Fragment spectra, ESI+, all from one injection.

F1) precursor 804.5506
56.050: 29
67.055: 300 "C5H7+"
69.071: 85 "C5H9+"
71.074: 116
79.055: 120 "C6H7+"
81.070: 308 "C6H9+"
83.086: 44 "C6H11+"
86.097: 655 "C5H12N+"
91.055: 55 "C7H7+"
93.070: 96 "C7H9+"
95.086: 239 "C7H11+"
97.102: 24
105.070: 32
107.086: 38
109.101: 89 "C8H13+"
119.085: 33
121.101: 34
123.117: 42 "C9H15+"
124.999: 30
133.101: 33
146.982: 999 "C2H5NaO4P+"
147.116: 24
163.016: 23
300.948: 37
300.990: 20
465.237: 35
502.327: 24
599.508: 72
621.369: 27
621.484: 636
622.491: 77
745.477: 545 "C41H71NaO8P+ (loss of C3H9N)"
745.630: 27
746.480: 65
804.551: 611 "C44H80NNaO8P+ (precursor)"
Call: The ion is C44H80NNaO8P+. Class: Glycerophospholipids. Confidence 1.00. It comes off at 8.6 min. CE 40.

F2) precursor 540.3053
60.081: 36
67.055: 43 "C5H7+"
71.074: 29
79.055: 24
81.070: 34
86.097: 213 "C5H12N+"
93.070: 36
95.086: 34
104.107: 999 "C5H14NO+"
146.982: 171 "C2H5NaO4P+"
335.257: 35
481.232: 525 "C23H39NaO7P+ (loss of C3H9N)"
540.306: 419 "C26H48NNaO7P+ (precursor)"
Call: The ion is C26H48NNaO7P+. Class: Glycerophospholipids. Confidence 0.99. It comes off at 8.6 min. CE 40.

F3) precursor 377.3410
53.003: 7
57.071: 304 "C4H9+"
71.086: 162 "C5H11+"
85.102: 89 "C6H13+"
111.044: 132 "C6H7O2+"
215.246: 16
215.273: 20
377.341: 999 "C25H45O2+ (precursor)"
Call: The ion is C25H45O2+. Class: Phenols. Confidence 1.00. It comes off at 8.4 min. CE 40.

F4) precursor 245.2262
55.055: 37 "C4H7+ (loss of C14H22)"
57.070: 20 "C4H9+ (loss of C14H20)"
67.055: 110 "C5H7+ (loss of C13H22)"
69.071: 56 "C5H9+ (loss of C13H20)"
79.055: 82 "C6H7+ (loss of C12H22)"
81.070: 136 "C6H9+ (loss of C12H20)"
83.086: 22 "C6H11+ (loss of C12H18)"
84.960: 32
87.044: 25
91.055: 116 "C7H7+ (loss of C11H22)"
93.070: 150 "C7H9+ (loss of C11H20)"
95.086: 140 "C7H11+ (loss of C11H18)"
105.070: 89 "C8H9+ (loss of C10H20)"
107.086: 83 "C8H11+ (loss of C10H18)"
109.102: 48 "C8H13+ (loss of C10H16)"
115.039: 26
119.086: 112 "C9H11+ (loss of C9H18)"
121.101: 149 "C9H13+ (loss of C9H16)"
123.117: 30 "C9H15+ (loss of C9H14)"
133.101: 190 "C10H13+ (loss of C8H16)"
135.117: 51 "C10H15+ (loss of C8H14)"
137.132: 17 "C10H17+ (loss of C8H12)"
147.117: 122 "C11H15+ (loss of C7H14)"
149.133: 58 "C11H17+ (loss of C7H12)"
161.132: 170 "C12H17+ (loss of C6H12)"
163.148: 91 "C12H19+ (loss of C6H10)"
171.101: 15
175.148: 122 "C13H19+ (loss of C5H10)"
177.164: 16 "C13H21+ (loss of C5H8)"
189.163: 43
201.025: 21
203.180: 16 "C15H23+ (loss of C3H6)"
213.074: 30
213.887: 108
213.912: 23
245.226: 999 "C18H29+ (precursor)"
Call: The ion is C18H29+. Confidence 1.00. It comes off at 8.5 min. CE 40.

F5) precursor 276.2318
55.055: 105 "C4H7+"
57.071: 67 "C4H9+"
67.055: 199 "C5H7+"
69.071: 124 "C5H9+"
79.055: 212 "C6H7+ (loss of C12H23NO)"
81.070: 261 "C6H9+ (loss of C12H21NO)"
83.086: 86 "C6H11+ (loss of C12H19NO)"
91.054: 128 "C7H7+ (loss of C11H23NO)"
93.070: 327 "C7H9+ (loss of C11H21NO)"
95.050: 174 "C6H7O+ (loss of C12H23N)"
95.086: 227 "C7H11+ (loss of C11H19NO)"
105.070: 201 "C8H9+ (loss of C10H21NO)"
107.086: 284 "C8H11+ (loss of C10H19NO)"
109.101: 112 "C8H13+ (loss of C10H17NO)"
117.070: 64 "C9H9+ (loss of C9H21NO)"
119.086: 251 "C9H11+ (loss of C9H19NO)"
121.101: 223 "C9H13+ (loss of C9H17NO)"
131.086: 86 "C10H11+ (loss of C8H19NO)"
133.101: 159 "C10H13+ (loss of C8H17NO)"
135.117: 309 "C10H15+ (loss of C8H15NO)"
145.102: 135 "C11H13+ (loss of C7H17NO)"
147.117: 206 "C11H15+ (loss of C7H15NO)"
149.133: 216 "C11H17+ (loss of C7H13NO)"
151.112: 79 "C10H15O+ (loss of C8H15N)"
157.102: 62
159.117: 68 "C12H15+ (loss of C6H15NO)"
161.132: 186 "C12H17+ (loss of C6H13NO)"
163.149: 75 "C12H19+ (loss of C6H11NO)"
165.056: 65
165.127: 107 "C11H17O+ (loss of C7H13N)"
171.118: 71
175.149: 95 "C13H19+ (loss of C5H11NO)"
215.939: 231
241.195: 162 "C18H25+ (loss of H2O + NH3)"
259.206: 408 "C18H27O+ (loss of NH3)"
276.233: 999 "C18H30NO+ (precursor)"
Call: The ion is C18H30NO+. Confidence 0.97. It comes off at 8.7 min. CE 40.

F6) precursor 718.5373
55.055: 167 "C4H7+"
57.071: 220 "C4H9+"
67.055: 153 "C5H7+"
69.071: 149 "C5H9+"
71.086: 130 "C5H11+"
81.070: 282 "C6H9+"
83.086: 131 "C6H11+"
85.102: 83 "C6H13+"
86.097: 106 "C5H12N+"
93.071: 98 "C7H9+"
95.086: 244 "C7H11+"
109.102: 96 "C8H13+"
121.101: 91 "C9H13+"
146.982: 343
184.074: 333 "C5H15NO4P+"
300.964: 160
489.034: 75
577.518: 999 "C37H69O4+ (loss of C2H8NO4P)"
578.518: 89 "C36H68NO4+ (loss of C3H9O4P)"
595.471: 453 "C32H68O7P+ (loss of C7H9NO)"
Call: The ion is C39H77NO8P+. Class: Glycerophospholipids. Confidence 0.99. It comes off at 8.6 min. CE 40.

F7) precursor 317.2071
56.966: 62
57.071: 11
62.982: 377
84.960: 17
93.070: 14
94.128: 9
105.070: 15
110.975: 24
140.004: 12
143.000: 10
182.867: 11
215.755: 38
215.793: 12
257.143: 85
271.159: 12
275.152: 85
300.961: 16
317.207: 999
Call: Not annotated. It comes off at 8.5 min. CE 40.

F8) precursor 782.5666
55.054: 28
57.070: 49 "C4H9+"
60.081: 27
67.054: 34
69.070: 46 "C5H9+"
71.073: 56
71.085: 31
81.070: 48 "C6H9+"
83.085: 35
85.101: 23
86.097: 417 "C5H12N+"
95.086: 69 "C7H11+"
97.101: 25
98.983: 21
109.101: 33
124.937: 58
125.000: 172
146.982: 410 "C2H5NaO4P+"
184.073: 999
215.190: 32
215.217: 42
459.188: 45
461.204: 86
577.526: 26
599.501: 174 "C37H68NaO4+ (loss of C5H14NO4P)"
600.506: 20
723.493: 196 "C39H73NaO8P+ (loss of C3H9N)"
724.504: 27
Call: The ion is C42H82NNaO8P+. Class: Glycerophospholipids. Confidence 0.95. It comes off at 8.7 min. CE 40.

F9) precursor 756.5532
60.081: 41 "C3H10N+"
71.074: 23
86.097: 224 "C5H12N+"
98.985: 23
125.000: 193 "C2H6O4P+"
184.073: 999 "C5H15NO4P+"
756.558: 27 "C42H79NO8P+ (precursor)"
Call: PC 34:3, C42H78NO8P, [M+H]+; phosphatidylcholine by its class-specific fragments. It comes off at 8.5 min. CE 40.

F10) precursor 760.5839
60.081: 34
86.097: 194 "C5H12N+"
125.000: 159 "C2H6O4P+"
184.073: 999 "C5H15NO4P+"
185.077: 24
455.216: 27
457.232: 56
Call: Level 3: PC 34:1 | C42H82NO8P | [M+H]+. It comes off at 8.6 min. CE 40.

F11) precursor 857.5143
67.055: 101 "C5H7+"
69.070: 22
71.086: 39
79.055: 28
81.070: 72 "C6H9+"
85.102: 21
93.070: 21
95.086: 92 "C7H11+"
109.101: 21
203.053: 47 "C6H12NaO6+"
265.010: 24
283.019: 999 "C6H13NaO9P+"
283.055: 30
300.967: 71
575.502: 114 "C35H68NaO4+"
597.487: 69
857.515: 133 "C43H79NaO13P+ (precursor)"
Call: Likely formula C43H79O13P ([M+Na]+, ion C43H79NaO13P+). Class: Glycerophospholipids. Confidence 0.97. It comes off at 8.5 min. CE 40.

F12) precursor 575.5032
55.055: 89 "C4H7+"
57.071: 205 "C4H9+"
63.942: 25
63.946: 24
67.055: 288 "C5H7+"
69.071: 96 "C5H9+"
71.086: 135 "C5H11+"
79.055: 77 "C6H7+"
81.070: 343 "C6H9+"
83.086: 83 "C6H11+"
85.102: 55 "C6H13+"
90.977: 15
91.055: 47 "C7H7+"
93.070: 80 "C7H9+"
95.086: 289 "C7H11+"
97.101: 41 "C7H13+"
105.070: 25 "C8H9+"
107.086: 50 "C8H11+"
109.101: 113 "C8H13+"
119.085: 24 "C9H11+"
121.101: 34 "C9H13+"
123.117: 68 "C9H15+"
133.101: 33 "C10H13+"
135.116: 27 "C10H15+"
137.132: 33 "C10H17+"
149.132: 20 "C11H17+"
151.148: 13
175.148: 17 "C13H19+"
239.237: 54 "C16H31O+"
245.226: 22 "C18H29+"
263.238: 54 "C18H31O+"
300.965: 52
315.035: 32
319.262: 15
399.180: 31
575.502: 999 "C37H67O4+ (precursor)"
Call: Likely formula C37H68O5 ([M+H-H2O]+, ion C37H67O4+). Class: Glycerolipids. Confidence 0.94. It comes off at 8.5 min. CE 40.

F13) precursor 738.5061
55.055: 123 "C4H7+"
57.070: 70 "C4H9+"
67.055: 351 "C5H7+"
69.070: 97 "C5H9+"
71.086: 84 "C5H11+"
79.055: 194 "C6H7+"
81.071: 360 "C6H9+"
81.075: 62
91.054: 99 "C7H7+"
93.070: 199 "C7H9+"
95.086: 300 "C7H11+"
107.086: 70 "C8H11+"
109.101: 104 "C8H13+"
119.086: 124 "C9H11+"
120.966: 392
121.101: 87 "C9H13+"
123.117: 77 "C9H15+"
164.008: 503
300.977: 185
302.047: 63
304.265: 582 "C20H34NO+"
306.277: 326
326.808: 68
576.017: 69
597.488: 999
598.495: 155 "C35H69NO4P+ (loss of C6H4O4)"
695.460: 121
Call: Level 3: PE 36:5 | C41H72NO8P | [M+H]+. Only the total of carbons and double bonds is known. It comes off at 8.6 min. CE 40.

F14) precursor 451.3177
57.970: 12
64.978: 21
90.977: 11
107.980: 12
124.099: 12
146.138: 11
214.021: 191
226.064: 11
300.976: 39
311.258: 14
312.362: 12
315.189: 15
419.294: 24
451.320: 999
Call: No confident match or formula. It comes off at 8.6 min. CE 40.

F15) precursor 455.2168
55.055: 15 "C4H7+"
67.055: 44 "C5H7+"
69.071: 26 "C5H9+"
79.055: 34 "C6H7+"
81.071: 61 "C6H9+"
83.086: 10 "C6H11+"
90.977: 10
91.055: 19 "C7H7+"
93.070: 50 "C7H9+"
95.086: 55 "C7H11+"
105.070: 18 "C8H9+"
107.086: 33 "C8H11+"
109.101: 24 "C8H13+"
119.086: 16 "C9H11+"
120.966: 71
121.101: 21 "C9H13+"
123.044: 11 "C7H7O2+"
123.117: 8 "C9H15+"
133.101: 21 "C10H13+"
135.117: 16 "C10H15+"
136.932: 9
145.101: 10 "C11H13+"
153.017: 11 "C5H6NaO4+"
154.942: 12
176.993: 22 "C3H7NaO5P+"
195.003: 75 "C3H9NaO6P+"
213.003: 11
215.199: 67
300.971: 19
319.188: 9 "C17H28NaO4+ (loss of C4H9O3P)"
335.258: 75 "C19H36NaO3+ (loss of C2HO4P)"
336.262: 9
357.239: 33
375.251: 21 "C21H36NaO4+ (loss of HPO3)"
437.207: 61 "C21H35NaO6P+ (loss of H2O)"
455.217: 999 "C21H37NaO7P+ (precursor)"
Call: Likely formula C21H37O7P ([M+Na]+, ion C21H37NaO7P+). Class: Glycerophospholipids. Confidence 0.95. It comes off at 8.5 min. CE 40.

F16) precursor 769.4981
55.055: 23
57.071: 48 "C4H9+"
67.055: 68 "C5H7+"
71.086: 26
81.070: 61 "C6H9+"
85.102: 23
93.070: 24
95.086: 73 "C7H11+"
109.101: 32
176.992: 23
195.003: 999 "C3H9NaO6P+"
300.937: 24
300.979: 49
575.505: 75
597.481: 73
615.496: 21
769.501: 140 "C40H75NaO10P+ (precursor)"
Call: Likely formula C40H75O10P ([M+Na]+, ion C40H75NaO10P+). Class: Glycerophospholipids. Confidence 0.96. It comes off at 8.5 min. CE 40.

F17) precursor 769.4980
55.055: 21
57.071: 46 "C4H9+"
67.055: 64 "C5H7+"
71.086: 27
81.071: 71 "C6H9+"
95.086: 61 "C7H11+"
109.101: 34
176.992: 31
195.003: 999 "C3H9NaO6P+"
300.962: 37
575.501: 78 "C35H68NaO4+ (loss of C5H7O6P)"
597.484: 63
769.495: 137 "C40H75NaO10P+ (precursor)"
Call: Likely formula C40H75O10P ([M+Na]+, ion C40H75NaO10P+). Class: Glycerophospholipids. Confidence 0.97. It comes off at 8.6 min. CE 40.

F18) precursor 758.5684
60.081: 37
71.074: 20
86.097: 206 "C5H12N+"
98.984: 21
125.000: 180 "C2H6O4P+"
184.073: 999 "C5H15NO4P+"
185.077: 32
758.570: 38 "C42H81NO8P+ (precursor)"
Call: Fragments are those of a phosphatidylcholine. Mass fits PC 34:2, C42H80NO8P, as [M+H]+. It comes off at 8.6 min. CE 40.

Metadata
Organism or sample type: Triticum aestivum
Mass spectrometer: Thermo Q Exactive HF-X Orbitrap
Material: grain
Strain: Zhoumai 22
Method: positive polarity, C18
Extract: 80% methanol
Sample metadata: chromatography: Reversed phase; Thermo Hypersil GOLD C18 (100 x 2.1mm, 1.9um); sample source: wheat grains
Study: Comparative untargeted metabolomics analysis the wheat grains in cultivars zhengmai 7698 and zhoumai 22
